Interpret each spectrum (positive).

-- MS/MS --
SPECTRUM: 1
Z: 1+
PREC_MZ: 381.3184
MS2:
mz=93.072 relInt=0.03
mz=97.102 relInt=0.05 annotation=C7H13+
mz=111.118 relInt=0.05 annotation=C8H15+
mz=121.103 relInt=0.04 annotation=C9H13+
mz=161.098 relInt=0.06 annotation=C11H13O+
mz=173.097 relInt=0.11 annotation=C12H13O+
mz=199.149 relInt=0.06 annotation=C15H19+ loss of C12H22O
mz=201.128 relInt=0.09 annotation=C14H17O+ loss of C13H24
mz=213.130 relInt=0.07 annotation=C15H17O+ loss of C12H24
mz=214.135 relInt=0.04
mz=215.145 relInt=0.09 annotation=C15H19O+ loss of C12H22
mz=227.145 relInt=0.36 annotation=C16H19O+ loss of C11H22
mz=228.152 relInt=0.11 annotation=C16H20O+•
mz=241.158 relInt=0.07
mz=255.177 relInt=0.07 annotation=C18H23O+ loss of C9H18
mz=268.185 relInt=0.05
mz=269.192 relInt=0.14 annotation=C19H25O+ loss of C8H16
mz=381.319 relInt=1.00 annotation=precursor
The ion is C27H41O+. tR 602 s.

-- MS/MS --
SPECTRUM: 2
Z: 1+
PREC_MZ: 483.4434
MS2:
mz=95.086 relInt=0.22
mz=97.102 relInt=0.13
mz=109.102 relInt=0.19 annotation=C8H13+
mz=111.116 relInt=0.13
mz=121.102 relInt=0.18 annotation=C9H13+
mz=135.118 relInt=0.26 annotation=C10H15+
mz=139.113 relInt=0.11 annotation=C9H15O+
mz=149.134 relInt=0.24 annotation=C11H17+
mz=153.128 relInt=0.12 annotation=C10H17O+
mz=163.151 relInt=0.16
mz=167.144 relInt=0.11 annotation=C11H19O+
mz=183.175 relInt=0.18
mz=201.186 relInt=0.64 annotation=C12H25O2+
mz=219.197 relInt=0.33 annotation=C12H27O3+
mz=247.244 relInt=0.53 annotation=C18H31+
mz=248.245 relInt=0.12
mz=265.255 relInt=1.00 annotation=C18H33O+
mz=266.257 relInt=0.18
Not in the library, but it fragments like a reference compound (CCCCCCCCCCCCCCCCCCCC(OC(=O)CCCCCCCCCCC)C(=O)O) offset by -42.0470 = -C3H6. (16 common, 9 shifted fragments) That gives C30H58O4 ([M+H]+). The link is tentative. tR 636 s.

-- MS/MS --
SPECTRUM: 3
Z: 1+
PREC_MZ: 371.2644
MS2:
mz=107.087 relInt=0.11 annotation=C8H11+
mz=119.087 relInt=0.11
mz=133.104 relInt=0.12
mz=145.104 relInt=0.19
mz=147.120 relInt=0.12
mz=159.119 relInt=0.19
mz=185.136 relInt=0.13 annotation=C11H21S+ loss of C10H18O3
mz=199.152 relInt=0.16 annotation=C12H23S+ loss of C9H16O3
mz=213.168 relInt=0.16 annotation=C13H25S+ loss of C8H14O3
mz=227.184 relInt=0.13 annotation=C14H27S+ loss of C7H12O3
mz=239.183 relInt=0.15 annotation=C15H27S+ loss of C6H12O3
mz=245.159 relInt=0.15 annotation=C13H25O2S+ loss of C8H14O
mz=254.208 relInt=0.20
mz=273.190 relInt=0.10 annotation=C15H29O2S+ loss of C6H10O
mz=353.254 relInt=0.14 annotation=C21H37O2S+ loss of H2O
mz=355.270 relInt=1.00
mz=356.274 relInt=0.14
mz=371.265 relInt=0.28 annotation=precursor
Formula only (level 4): ion C21H39O3S+; adduct uncertain. tR 312 s.

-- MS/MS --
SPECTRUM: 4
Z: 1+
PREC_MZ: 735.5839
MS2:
mz=376.280 relInt=0.13 annotation=C27H36O+•
mz=376.782 relInt=0.06
mz=379.287 relInt=1.00 annotation=C23H39O4+
mz=380.291 relInt=0.24
mz=381.294 relInt=0.03
The ion is C42H80NaO8+. Likely class: Glycerolipids. tR 488 s.

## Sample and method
Organism or sample type: Homo sapiens
MS platform: maXis
Preparation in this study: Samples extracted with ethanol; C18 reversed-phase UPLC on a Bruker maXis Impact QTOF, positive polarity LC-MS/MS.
Sample metadata: material: feces; clinical group: healthy late preterm infant; method: C18 RP-UPLC maXis Impact positive mode
